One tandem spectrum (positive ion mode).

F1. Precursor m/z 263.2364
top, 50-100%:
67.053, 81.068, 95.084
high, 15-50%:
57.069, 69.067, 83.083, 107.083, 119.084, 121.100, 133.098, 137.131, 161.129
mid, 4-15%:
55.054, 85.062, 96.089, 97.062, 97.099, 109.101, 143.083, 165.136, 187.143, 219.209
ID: Composition C18H31O+; not identified further. Confidence 1.00.
Fragment ions: m/z 219.209 C16H27+ (C2H4O lost); m/z 137.131 C10H17+ (C8H14O lost); m/z 121.100 C9H13+ (C9H18O lost); m/z 119.084 C9H11+ (C9H20O lost); m/z 109.101 C8H13+ (C10H18O lost); m/z 95.084 C7H11+ (C11H20O lost); m/z 67.053 C5H7+ (C13H24O lost); m/z 57.069 C4H9+; m/z 55.054 C4H7+

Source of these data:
Sample origin: Homo sapiens
Mass spectrometer: 6545 Q-TOF LC/MS
Study: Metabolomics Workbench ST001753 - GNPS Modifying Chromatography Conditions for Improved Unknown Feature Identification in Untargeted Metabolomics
Keywords: GNPS
